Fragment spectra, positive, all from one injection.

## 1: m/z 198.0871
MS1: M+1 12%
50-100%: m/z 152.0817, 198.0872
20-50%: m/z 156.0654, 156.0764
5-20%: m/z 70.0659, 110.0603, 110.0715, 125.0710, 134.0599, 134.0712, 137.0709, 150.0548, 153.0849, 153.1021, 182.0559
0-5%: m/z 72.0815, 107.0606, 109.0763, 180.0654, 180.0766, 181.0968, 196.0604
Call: Ion C8H12N3O3+, likely [M+H]+ of C8H11N3O3; structure open. Elutes at 7.8 min. Collision energy 30.
Fragment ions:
  70.0659 = C4H8N+
  72.0815 = C4H10N+
  110.0603 = C6H8NO+ (loss of C2H4N2O2)
  110.0715 = C5H8N3+ (loss of C3H4O3)
  125.0710 = C6H9N2O+ (loss of C2H3NO2)
  134.0712 = C7H8N3+ (loss of CH2O2 + H2O)
  137.0709 = C7H9N2O+ (loss of CH3NO2)
  152.0817 = C7H10N3O+ (loss of CH2O2)
  156.0654 = C7H10NO3+ (loss of CH2N2)
  156.0764 = C6H10N3O2+ (loss of C2H2O)
  180.0766 = C8H10N3O2+ (loss of H2O)
  182.0559 = C7H8N3O3+ (loss of CH4)
  198.0872 = precursor
Structure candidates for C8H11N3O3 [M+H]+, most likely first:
  3-(2-acetyl-1H-imidazol-5-yl)-2-aminopropanoic acid, CC(=O)c1ncc(CC(N)C(=O)O)[nH]1 (0.07)
  N-Acetylhistidine, CC(=O)NC(Cc1cnc[nH]1)C(=O)O (0.06)
  not listed (0.87)

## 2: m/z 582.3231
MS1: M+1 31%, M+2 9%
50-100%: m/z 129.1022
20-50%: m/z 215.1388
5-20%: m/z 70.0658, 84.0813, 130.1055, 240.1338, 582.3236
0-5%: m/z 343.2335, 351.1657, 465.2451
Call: Ion C26H44N7O8+, likely [M+H]+ of C26H43N7O8; structure open. Class: Polypeptides. Elutes at 7.8 min. Collision energy 30.
Fragment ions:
  70.0658 = C4H8N+
  84.0813 = C5H10N+
  129.1022 = C6H13N2O+
  215.1388 = C10H19N2O3+
  240.1338 = C11H18N3O3+
  582.3236 = precursor
Structure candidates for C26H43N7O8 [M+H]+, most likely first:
  CC(C)C(NC(=O)C1CCCN1C(=O)C(CCCCN)NC(=O)C(CCC(N)=O)NC(=O)C1CCC(=O)N1)C(=O)O (in silico) (0.21)
  not listed (0.79)

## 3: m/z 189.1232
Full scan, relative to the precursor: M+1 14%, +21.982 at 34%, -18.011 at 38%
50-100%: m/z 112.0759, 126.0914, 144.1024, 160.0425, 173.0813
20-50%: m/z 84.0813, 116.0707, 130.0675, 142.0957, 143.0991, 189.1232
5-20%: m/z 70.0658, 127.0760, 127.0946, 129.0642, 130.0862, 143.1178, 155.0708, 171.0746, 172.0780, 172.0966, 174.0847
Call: Ion formula C8H17N2O3+; adduct and structure open. Class: Carboxylic acids and derivatives. Elutes at 7.6 min. Collision energy 30.
Fragment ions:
  70.0658 = C4H8N+
  84.0813 = C5H10N+
  112.0759 = C6H10NO+ (loss of C2H7NO2)
  116.0707 = C5H10NO2+ (loss of C3H7NO)
  126.0914 = C7H12NO+ (loss of CH5NO2)
  127.0760 = C7H11O2+ (loss of CH6N2O)
  130.0862 = C6H12NO2+ (loss of C2H5NO)
  143.1178 = C7H15N2O+ (loss of CH2O2)
  144.1024 = C7H14NO2+ (loss of CH3NO)
  172.0966 = C8H14NO3+ (loss of NH3)
  189.1232 = precursor

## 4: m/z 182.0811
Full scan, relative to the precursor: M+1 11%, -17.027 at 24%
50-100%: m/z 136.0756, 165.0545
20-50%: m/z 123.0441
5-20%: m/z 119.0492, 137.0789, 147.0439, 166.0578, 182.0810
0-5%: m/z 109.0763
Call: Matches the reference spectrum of Tyrosine. Formula C9H11NO3, ion [M+H]+, structure NC(Cc1ccc(O)cc1)C(=O)O. Elutes at 7.9 min. Collision energy 30.
Fragment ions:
  119.0492 = C8H7O+ (loss of CH5NO2)
  123.0441 = C7H7O2+ (loss of C2H5NO)
  136.0756 = C8H10NO+ (loss of CH2O2)
  147.0439 = C9H7O2+ (loss of H2O + NH3)
  165.0545 = C9H9O3+ (loss of NH3)
  182.0810 = precursor

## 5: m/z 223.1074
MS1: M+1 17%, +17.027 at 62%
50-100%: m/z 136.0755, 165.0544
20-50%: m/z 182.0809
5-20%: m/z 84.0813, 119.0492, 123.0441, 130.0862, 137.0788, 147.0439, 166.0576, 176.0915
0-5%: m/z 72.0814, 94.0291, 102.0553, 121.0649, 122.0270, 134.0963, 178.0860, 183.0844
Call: Ion formula C11H15N2O3+; adduct and structure open. Class: Carboxylic acids and derivatives. Elutes at 7.8 min. Collision energy 30.
Fragment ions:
  84.0813 = C5H10N+
  94.0291 = C5H4NO+
  119.0492 = C8H7O+
  123.0441 = C7H7O2+
  130.0862 = C6H12NO2+ (loss of C5H3NO)
  134.0963 = C9H12N+ (loss of C2H3NO3)
  136.0755 = C8H10NO+ (loss of C3H5NO2)
  147.0439 = C9H7O2+ (loss of C2H8N2O)
  165.0544 = C9H9O3+ (loss of C2H6N2)
  182.0809 = C9H12NO3+ (loss of C2H3N)

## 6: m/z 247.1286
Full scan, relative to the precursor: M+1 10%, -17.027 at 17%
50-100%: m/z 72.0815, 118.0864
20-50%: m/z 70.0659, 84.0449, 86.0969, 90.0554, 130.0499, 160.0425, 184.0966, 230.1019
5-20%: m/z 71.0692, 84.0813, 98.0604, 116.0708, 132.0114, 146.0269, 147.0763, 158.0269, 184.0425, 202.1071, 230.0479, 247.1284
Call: Ion C10H19N2O5+, likely [M+H]+ of C10H18N2O5; structure open. Elutes at 8.2 min. Collision energy 30.
Fragment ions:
  70.0659 = C4H8N+
  72.0815 = C4H10N+
  84.0449 = C4H6NO+
  84.0813 = C5H10N+
  86.0969 = C5H12N+
  90.0554 = C3H8NO2+
  98.0604 = C5H8NO+
  116.0708 = C5H10NO2+
  118.0864 = C5H12NO2+
  130.0499 = C5H8NO3+
  147.0763 = C5H11N2O3+
  184.0966 = C9H14NO3+ (loss of CH5NO2)
  202.1071 = C9H16NO4+ (loss of CH3NO)
  230.1019 = C10H16NO5+ (loss of NH3)
  247.1284 = precursor

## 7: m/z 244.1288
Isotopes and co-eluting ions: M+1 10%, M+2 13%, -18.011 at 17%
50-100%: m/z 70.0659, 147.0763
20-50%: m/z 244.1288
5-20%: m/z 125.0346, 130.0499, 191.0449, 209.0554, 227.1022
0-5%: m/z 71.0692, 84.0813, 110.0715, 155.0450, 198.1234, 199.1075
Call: Ion formula C10H18N3O4+; adduct and structure open. Class: Carboxylic acids and derivatives. Elutes at 7.8 min. Collision energy 30.
Fragment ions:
  70.0659 = C4H8N+
  110.0715 = C5H8N3+
  125.0346 = C5H5N2O2+
  130.0499 = C5H8NO3+
  147.0763 = C5H11N2O3+ (loss of C5H7NO)
  198.1234 = C9H16N3O2+ (loss of CH2O2)
  227.1022 = C10H15N2O4+ (loss of NH3)
  244.1288 = precursor

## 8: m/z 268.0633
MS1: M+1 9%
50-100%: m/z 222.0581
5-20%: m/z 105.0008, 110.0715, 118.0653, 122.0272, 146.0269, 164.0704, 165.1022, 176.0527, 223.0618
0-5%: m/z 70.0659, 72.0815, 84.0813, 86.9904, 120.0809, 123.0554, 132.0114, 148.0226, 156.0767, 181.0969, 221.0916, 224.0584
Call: Ion C12H14NO4S+, likely [M+H]+ of C12H13NO4S; structure open. Class: Carboxylic acids and derivatives. Elutes at 8.1 min. Collision energy 30.
Fragment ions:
  84.0813 = C5H10N+
  86.9904 = C3H3OS+
  105.0008 = C3H5O2S+
  118.0653 = C8H8N+
  120.0809 = C8H10N+
  122.0272 = C3H8NO2S+
  146.0269 = C5H8NO2S+
  148.0226 = C8H6NS+
  164.0704 = C9H10NO2+
  176.0527 = C10H10NS+ (loss of C2H4O4)
  222.0581 = C11H12NO2S+ (loss of CH2O2)
Structure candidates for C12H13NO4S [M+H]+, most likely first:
  O=C(O)C1CSC(Cc2ccccc2)(C(=O)O)N1 (in silico) (0.17)
  O=C(O)C1CSC(C(C(=O)O)c2ccccc2)N1 (0.03)
  not listed (0.80)

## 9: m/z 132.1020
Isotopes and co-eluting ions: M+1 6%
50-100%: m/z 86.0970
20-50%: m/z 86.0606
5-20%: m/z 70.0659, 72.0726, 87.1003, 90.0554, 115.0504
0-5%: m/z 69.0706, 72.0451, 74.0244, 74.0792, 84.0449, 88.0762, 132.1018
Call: Ion C6H14NO2+, likely [M+H]+ of C6H13NO2; structure open. Elutes at 8.2 min. Collision energy 30.
Fragment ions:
  70.0659 = C4H8N+ (loss of C2H6O2)
  74.0244 = C2H4NO2+ (loss of C4H10)
  86.0606 = C4H8NO+ (loss of C2H6O)
  86.0970 = C5H12N+ (loss of CH2O2)
  88.0762 = C4H10NO+ (loss of C2H4O)
  90.0554 = C3H8NO2+ (loss of C3H6)
  132.1018 = precursor
Structure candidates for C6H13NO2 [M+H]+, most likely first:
  Leucine, CC(C)CC(N)C(=O)O (0.26)
  Isoleucine, CCC(C)C(N)C(=O)O (0.06)
  not listed (0.68)

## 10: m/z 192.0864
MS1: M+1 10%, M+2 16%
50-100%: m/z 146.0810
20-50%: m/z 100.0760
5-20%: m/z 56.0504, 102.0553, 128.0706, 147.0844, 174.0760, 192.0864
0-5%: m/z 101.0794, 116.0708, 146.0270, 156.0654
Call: Ion C7H14NO5+, likely [M+H]+ of C7H13NO5; structure open. Elutes at 8.2 min. Collision energy 30.
Fragment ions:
  56.0504 = C3H6N+
  100.0760 = C5H10NO+ (loss of C2H4O4)
  102.0553 = C4H8NO2+ (loss of C3H6O3)
  128.0706 = C6H10NO2+ (loss of CH2O2 + H2O)
  146.0810 = C6H12NO3+ (loss of CH2O2)
  156.0654 = C7H10NO3+ (loss of 2 H2O)
  174.0760 = C7H12NO4+ (loss of H2O)
  192.0864 = precursor
Structure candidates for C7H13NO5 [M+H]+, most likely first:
  CC(NC(C(=O)O)C(C)O)C(=O)O (0.20)
  not listed (0.80)

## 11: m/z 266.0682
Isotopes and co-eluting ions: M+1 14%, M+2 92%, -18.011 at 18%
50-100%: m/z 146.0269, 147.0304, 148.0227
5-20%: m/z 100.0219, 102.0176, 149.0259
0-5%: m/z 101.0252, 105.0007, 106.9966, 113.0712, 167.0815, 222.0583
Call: Not annotated. Elutes at 8.2 min. Collision energy 30.

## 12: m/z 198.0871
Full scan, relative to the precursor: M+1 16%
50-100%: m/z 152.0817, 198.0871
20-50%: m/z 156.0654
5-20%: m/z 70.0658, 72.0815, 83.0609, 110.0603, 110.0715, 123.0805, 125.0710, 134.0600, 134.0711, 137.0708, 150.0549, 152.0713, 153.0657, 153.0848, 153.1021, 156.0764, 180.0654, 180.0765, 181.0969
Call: Ion C8H12N3O3+, likely [M+H]+ of C8H11N3O3; structure open. Elutes at 7.7 min. Collision energy 30.
Fragment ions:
  70.0658 = C4H8N+
  72.0815 = C4H10N+
  83.0609 = C4H7N2+
  110.0603 = C6H8NO+ (loss of C2H4N2O2)
  110.0715 = C5H8N3+ (loss of C3H4O3)
  125.0710 = C6H9N2O+ (loss of C2H3NO2)
  134.0711 = C7H8N3+ (loss of CH2O2 + H2O)
  137.0708 = C7H9N2O+ (loss of CH3NO2)
  152.0817 = C7H10N3O+ (loss of CH2O2)
  153.0657 = C7H9N2O2+ (loss of CH3NO)
  156.0654 = C7H10NO3+ (loss of CH2N2)
  156.0764 = C6H10N3O2+ (loss of C2H2O)
  180.0765 = C8H10N3O2+ (loss of H2O)
  198.0871 = precursor
Structure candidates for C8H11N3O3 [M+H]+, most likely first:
  3-(2-acetyl-1H-imidazol-5-yl)-2-aminopropanoic acid, CC(=O)c1ncc(CC(N)C(=O)O)[nH]1 (0.07)
  N-Acetylhistidine, CC(=O)NC(Cc1cnc[nH]1)C(=O)O (0.06)
  not listed (0.87)

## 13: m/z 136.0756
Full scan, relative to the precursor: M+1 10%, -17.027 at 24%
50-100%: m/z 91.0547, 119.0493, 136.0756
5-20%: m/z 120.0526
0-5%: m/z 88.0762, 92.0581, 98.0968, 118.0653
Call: Ion formula C8H10NO+; adduct and structure open. Possibly formed in the source. Elutes at 7.8 min. Collision energy 30.
Fragment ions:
  91.0547 = C7H7+ (loss of CH3NO)
  118.0653 = C8H8N+ (loss of H2O)
  119.0493 = C8H7O+ (loss of NH3)
  136.0756 = precursor

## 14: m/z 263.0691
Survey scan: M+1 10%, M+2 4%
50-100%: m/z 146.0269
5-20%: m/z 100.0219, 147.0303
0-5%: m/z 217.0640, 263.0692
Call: Ion C9H15N2O5S+, likely [M+H]+ of C9H14N2O5S; structure open. Elutes at 7.8 min. Collision energy 30.
Fragment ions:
  100.0219 = C4H6NS+
  146.0269 = C5H8NO2S+
  263.0692 = precursor
Structure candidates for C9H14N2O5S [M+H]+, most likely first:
  CC(NC(=O)C1(C)NC(C(=O)O)CS1)C(=O)O (in silico) (0.19)
  not listed (0.81)

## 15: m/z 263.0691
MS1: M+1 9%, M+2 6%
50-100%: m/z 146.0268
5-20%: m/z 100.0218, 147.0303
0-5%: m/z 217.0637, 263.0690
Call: Ion C9H15N2O5S+, likely [M+H]+ of C9H14N2O5S; structure open. Elutes at 8.0 min. Collision energy 30.
Fragment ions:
  100.0218 = C4H6NS+
  146.0268 = C5H8NO2S+
  263.0690 = precursor
Structure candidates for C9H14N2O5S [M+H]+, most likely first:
  CC(NC(=O)C1(C)NC(C(=O)O)CS1)C(=O)O (in silico) (0.19)
  not listed (0.81)

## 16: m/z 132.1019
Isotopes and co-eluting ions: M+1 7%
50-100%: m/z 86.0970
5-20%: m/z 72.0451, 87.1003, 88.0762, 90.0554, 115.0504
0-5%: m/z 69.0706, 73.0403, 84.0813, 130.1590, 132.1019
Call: Ion formula C6H14NO2+; adduct and structure open. Elutes at 7.7 min. Collision energy 30.
Fragment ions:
  72.0451 = C3H6NO+ (loss of C3H8O)
  86.0970 = C5H12N+ (loss of CH2O2)
  88.0762 = C4H10NO+ (loss of C2H4O)
  90.0554 = C3H8NO2+ (loss of C3H6)
  132.1019 = precursor

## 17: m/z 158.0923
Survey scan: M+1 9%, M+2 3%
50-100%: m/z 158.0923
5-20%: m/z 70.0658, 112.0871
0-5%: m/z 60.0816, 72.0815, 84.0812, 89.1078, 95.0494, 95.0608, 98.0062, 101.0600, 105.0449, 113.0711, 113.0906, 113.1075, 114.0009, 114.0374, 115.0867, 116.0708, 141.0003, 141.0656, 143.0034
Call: Ion C6H12N3O2+, likely [M+H]+ of C6H11N3O2; structure open. Elutes at 7.6 min. Collision energy 30.
Fragment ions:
  60.0816 = C3H10N+ (loss of C3H2N2O2)
  70.0658 = C4H8N+ (loss of C2H4N2O2)
  72.0815 = C4H10N+ (loss of C2H2N2O2)
  84.0812 = C5H10N+ (loss of CH2N2O2)
  95.0608 = C5H7N2+ (loss of CH5NO2)
  101.0600 = C5H9O2+ (loss of CH3N3)
  105.0449 = C6H5N2+ (loss of 2 H2O + NH3)
  112.0871 = C5H10N3+ (loss of CH2O2)
  113.0711 = C5H9N2O+ (loss of CH3NO)
  115.0867 = C5H11N2O+ (loss of HNCO)
  116.0708 = C5H10NO2+ (loss of CH2N2)
  141.0656 = C6H9N2O2+ (loss of NH3)
  158.0923 = precursor

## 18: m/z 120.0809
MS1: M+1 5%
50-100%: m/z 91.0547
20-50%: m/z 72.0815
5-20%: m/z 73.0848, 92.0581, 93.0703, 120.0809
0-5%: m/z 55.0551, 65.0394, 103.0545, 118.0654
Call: Ion formula C8H10N+; adduct and structure open. Elutes at 7.6 min. Collision energy 30.
Fragment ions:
  91.0547 = C7H7+ (loss of CH3N)
  93.0703 = C7H9+ (loss of HCN)
  120.0809 = precursor

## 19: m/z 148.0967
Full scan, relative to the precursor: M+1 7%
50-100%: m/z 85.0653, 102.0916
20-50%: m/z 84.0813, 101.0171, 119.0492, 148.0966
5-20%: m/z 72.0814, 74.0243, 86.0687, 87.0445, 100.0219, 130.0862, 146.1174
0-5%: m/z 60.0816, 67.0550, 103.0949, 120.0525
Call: Ion formula C6H14NO3+; adduct and structure open. Elutes at 7.9 min. Collision energy 30.
Fragment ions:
  72.0814 = C4H10N+ (loss of C2H4O3)
  74.0243 = C2H4NO2+ (loss of C4H10O)
  84.0813 = C5H10N+ (loss of CH2O2 + H2O)
  85.0653 = C5H9O+ (loss of CH5NO2)
  87.0445 = C4H7O2+ (loss of C2H7NO)
  102.0916 = C5H12NO+ (loss of CH2O2)
  130.0862 = C6H12NO2+ (loss of H2O)
  148.0966 = precursor

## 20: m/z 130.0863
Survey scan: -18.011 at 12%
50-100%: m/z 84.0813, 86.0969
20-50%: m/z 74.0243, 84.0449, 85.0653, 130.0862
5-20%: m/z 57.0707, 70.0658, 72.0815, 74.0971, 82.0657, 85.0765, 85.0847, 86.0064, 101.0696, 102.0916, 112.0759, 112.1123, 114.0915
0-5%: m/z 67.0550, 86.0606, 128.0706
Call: Ion formula C6H12NO2+; adduct and structure open. Possibly formed in the source. Elutes at 7.6 min. Collision energy 30.
Fragment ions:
  57.0707 = C4H9+ (loss of C2H3NO2)
  70.0658 = C4H8N+ (loss of C2H4O2)
  72.0815 = C4H10N+ (loss of C2H2O2)
  74.0243 = C2H4NO2+ (loss of C4H8)
  74.0971 = C4H12N+ (loss of C2O2)
  82.0657 = C5H8N+ (loss of CH4O2)
  84.0449 = C4H6NO+ (loss of C2H6O)
  84.0813 = C5H10N+ (loss of CH2O2)
  85.0653 = C5H9O+ (loss of CH3NO)
  86.0606 = C4H8NO+ (loss of C2H4O)
  86.0969 = C5H12N+ (loss of CO2)
  102.0916 = C5H12NO+ (loss of CO)
  112.0759 = C6H10NO+ (loss of H2O)
  130.0862 = precursor

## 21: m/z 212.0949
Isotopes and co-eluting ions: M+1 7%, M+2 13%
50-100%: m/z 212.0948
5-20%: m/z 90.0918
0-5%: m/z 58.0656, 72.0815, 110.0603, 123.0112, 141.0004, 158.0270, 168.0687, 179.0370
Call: Ion formula C7H18NO4S+; adduct and structure open. Class: Organic sulfonic acids and derivatives. Elutes at 8.2 min. Collision energy 30.
Fragment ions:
  58.0656 = C3H8N+
  72.0815 = C4H10N+
  90.0918 = C4H12NO+
  110.0603 = C6H8NO+
  123.0112 = C3H7O3S+ (loss of C4H11NO)
  168.0687 = C5H14NO3S+ (loss of C2H4O)
  212.0948 = precursor

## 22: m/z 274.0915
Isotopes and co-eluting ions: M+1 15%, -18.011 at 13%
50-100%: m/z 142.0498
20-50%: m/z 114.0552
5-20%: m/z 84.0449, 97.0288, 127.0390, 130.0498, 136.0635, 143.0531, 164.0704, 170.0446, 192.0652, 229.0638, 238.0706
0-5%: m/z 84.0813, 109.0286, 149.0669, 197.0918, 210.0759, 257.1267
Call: Ion formula probably C11H16NO7+. Elutes at 7.8 min. Collision energy 30.
Fragment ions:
  84.0449 = C4H6NO+
  97.0288 = C5H5O2+
  114.0552 = C5H8NO2+
  127.0390 = C6H7O3+
  130.0498 = C5H8NO3+
  142.0498 = C6H8NO3+
  164.0704 = C9H10NO2+
  170.0446 = C7H8NO4+
  192.0652 = C10H10NO3+ (loss of CH6O4)
  210.0759 = C10H12NO4+ (loss of CH2O2 + H2O)
  238.0706 = C11H12NO5+ (loss of 2 H2O)

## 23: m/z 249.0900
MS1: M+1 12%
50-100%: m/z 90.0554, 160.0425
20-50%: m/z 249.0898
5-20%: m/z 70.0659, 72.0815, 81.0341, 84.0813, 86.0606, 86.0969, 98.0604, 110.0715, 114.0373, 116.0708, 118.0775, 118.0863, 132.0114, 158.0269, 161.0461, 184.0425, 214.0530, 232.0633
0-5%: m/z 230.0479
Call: Formula C9H16N2O4S ([M+H]+), rings plus double bonds: 3. No structure assigned. Elutes at 8.1 min. Collision energy 30.
Fragment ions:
  70.0659 = C4H8N+
  72.0815 = C4H10N+
  81.0341 = C5H5O+
  84.0813 = C5H10N+
  86.0606 = C4H8NO+
  86.0969 = C5H12N+
  90.0554 = C3H8NO2+
  98.0604 = C5H8NO+
  114.0373 = C5H8NS+
  116.0708 = C5H10NO2+
  118.0775 = C9H10+•
  118.0863 = C5H12NO2+
  132.0114 = C4H6NO2S+
  158.0269 = C6H8NO2S+ (loss of C3H9NO2)
  160.0425 = C6H10NO2S+ (loss of C3H7NO2)
  184.0425 = C8H10NO2S+ (loss of CH7NO2)
  214.0530 = C9H12NO3S+ (loss of H2O + NH3)
  232.0633 = C9H14NO4S+ (loss of NH3)
  249.0898 = precursor

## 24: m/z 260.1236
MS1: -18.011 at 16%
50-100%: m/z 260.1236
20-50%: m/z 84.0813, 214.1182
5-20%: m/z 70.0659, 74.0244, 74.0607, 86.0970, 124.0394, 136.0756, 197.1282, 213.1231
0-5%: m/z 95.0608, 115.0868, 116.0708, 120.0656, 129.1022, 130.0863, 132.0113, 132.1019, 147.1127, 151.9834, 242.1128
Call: Ion formula probably C10H18N3O5+. Elutes at 7.7 min. Collision energy 30.
Fragment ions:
  70.0659 = C4H8N+
  74.0244 = C2H4NO2+
  74.0607 = C3H8NO+
  84.0813 = C5H10N+
  86.0970 = C5H12N+
  95.0608 = C5H7N2+
  115.0868 = C5H11N2O+
  116.0708 = C5H10NO2+
  120.0656 = C4H10NO3+
  124.0394 = C6H6NO2+
  129.1022 = C6H13N2O+
  130.0863 = C6H12NO2+
  132.1019 = C6H14NO2+
  136.0756 = C8H10NO+
  147.1127 = C6H15N2O2+
  214.1182 = C9H16N3O3+ (loss of CH2O2)
  242.1128 = C10H16N3O4+ (loss of H2O)
  260.1236 = precursor

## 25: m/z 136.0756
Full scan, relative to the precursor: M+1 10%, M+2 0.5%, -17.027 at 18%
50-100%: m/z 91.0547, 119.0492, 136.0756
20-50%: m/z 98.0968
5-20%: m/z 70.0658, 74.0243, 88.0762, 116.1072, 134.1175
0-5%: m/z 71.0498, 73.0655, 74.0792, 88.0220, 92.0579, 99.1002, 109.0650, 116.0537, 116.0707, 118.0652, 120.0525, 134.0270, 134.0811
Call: Ion formula C8H10NO+; adduct and structure open. Elutes at 8.0 min. Collision energy 30.
Fragment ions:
  70.0658 = C4H8N+ (loss of C4H2O)
  71.0498 = C4H7O+ (loss of C4H3N)
  91.0547 = C7H7+ (loss of CH3NO)
  118.0652 = C8H8N+ (loss of H2O)
  119.0492 = C8H7O+ (loss of NH3)
  136.0756 = precursor

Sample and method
Organism or sample type: Mus musculus gut microbiota
Instrument: Thermo Q Exactive Orbitrap
Dose: 4 g/L
Material: culture medium of fecal microbiota
Method: HILIC positive mode
Treatment: 13C-cellulose
Time: 24 h
Sample metadata: matrix: Media
Study: Analysis of metabolites in gut microbioal culture media and microbial cells
Repository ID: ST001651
